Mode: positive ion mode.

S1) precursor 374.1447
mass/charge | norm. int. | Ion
357.1156 | 61 | 
339.1444 | 41 | 
339.1075 | 100 | C16H19O8+ (loss of H2O + NH3)
321.1333 | 43 | 
321.0971 | 77 | C16H17O7+ (loss of 2 H2O + NH3)
311.1124 | 62 | C15H19O7+ (loss of CH5NO2)
293.1023 | 71 | C15H17O6+ (loss of CH7NO3)
275.0918 | 47 | C15H15O5+ (loss of CH9NO4)
247.0968 | 32 | C14H15O4+ (loss of C2H9NO5)
233.0810 | 30 | C13H13O4+ (loss of C3H11NO5)
Interpretation: Ion formula C16H24NO9+; adduct and structure open. Estimated probability 1.00. It comes off at 3.4 min.

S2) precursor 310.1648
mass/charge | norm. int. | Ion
310.1653 | 100 | C16H24NO5+ precursor
292.1191 | 9 | 
278.1030 | 9 | 
252.1230 | 12 | C13H18NO4+ (loss of C3H6O)
250.1441 | 15 | C14H20NO3+ (loss of C2H4O2)
192.1019 | 10 | C11H14NO2+ (loss of C5H10O3)
191.1067 | 6 | C12H15O2+ (loss of C4H9NO3)
165.0911 | 9 | C10H13O2+ (loss of C6H11NO3)
149.0962 | 8 | C10H13O+ (loss of C6H11NO4)
88.0399 | 29 | C3H6NO2+
Interpretation: Ion formula C16H24NO5+; adduct and structure open. Estimated probability 1.00. It comes off at 3.4 min.

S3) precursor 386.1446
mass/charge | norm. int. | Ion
369.1187 | 63 | C17H21O9+ (loss of NH3)
351.1449 | 62 | 
351.1077 | 100 | C17H19O8+ (loss of H2O + NH3)
333.1339 | 59 | 
333.0967 | 58 | C17H17O7+ (loss of 2 H2O + NH3)
323.1129 | 55 | C16H19O7+ (loss of CH5NO2)
305.1385 | 31 | 
305.1024 | 57 | C16H17O6+ (loss of CH7NO3)
287.1277 | 31 | 
259.0968 | 37 | C15H15O4+ (loss of C2H9NO5)
Interpretation: Ion C17H24NO9+, likely [M+NH4]+ of C17H20O9; structure open. Estimated probability 0.95. It comes off at 3.4 min.

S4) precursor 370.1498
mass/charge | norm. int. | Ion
370.1503 | 46 | C17H24NO8+ precursor
353.1230 | 85 | C17H21O8+ (loss of NH3)
352.1403 | 45 | C17H22NO7+ (loss of H2O)
335.1136 | 92 | C17H19O7+ (loss of H2O + NH3)
307.1190 | 40 | C16H19O6+ (loss of CH5NO2)
289.1077 | 50 | C16H17O5+ (loss of CH7NO3)
141.0911 | 100 | C8H13O2+
109.0651 | 49 | C7H9O+
100.0762 | 68 | 
81.0706 | 53 | C6H9+
Interpretation: Ion formula C17H24NO8+; adduct and structure open. Estimated probability 1.00. It comes off at 3.4 min.

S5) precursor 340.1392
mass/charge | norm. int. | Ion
340.1407 | 100 | C16H22NO7+ precursor
323.1137 | 46 | C16H19O7+ (loss of NH3)
322.1304 | 77 | C16H20NO6+ (loss of H2O)
308.1147 | 32 | C15H18NO6+ (loss of CH4O)
305.1036 | 36 | C16H17O6+ (loss of H2O + NH3)
304.1201 | 31 | C16H18NO5+ (loss of 2 H2O)
294.1349 | 33 | C15H20NO5+ (loss of CH2O2)
276.1247 | 33 | C15H18NO4+ (loss of CH2O2 + H2O)
139.0391 | 37 | C7H7O3+
102.0555 | 28 | C4H8NO2+
Interpretation: Ion formula C16H22NO7+; adduct and structure open. Estimated probability 0.99. It comes off at 3.4 min.

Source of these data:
Source given for the study: environmental samples
Mass spectrometer: Q Exactive
Study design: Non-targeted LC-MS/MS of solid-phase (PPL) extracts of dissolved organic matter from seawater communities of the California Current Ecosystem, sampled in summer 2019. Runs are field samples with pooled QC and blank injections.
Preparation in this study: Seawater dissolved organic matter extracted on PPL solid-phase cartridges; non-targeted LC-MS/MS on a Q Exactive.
Extract: PPL solid-phase extraction
Material: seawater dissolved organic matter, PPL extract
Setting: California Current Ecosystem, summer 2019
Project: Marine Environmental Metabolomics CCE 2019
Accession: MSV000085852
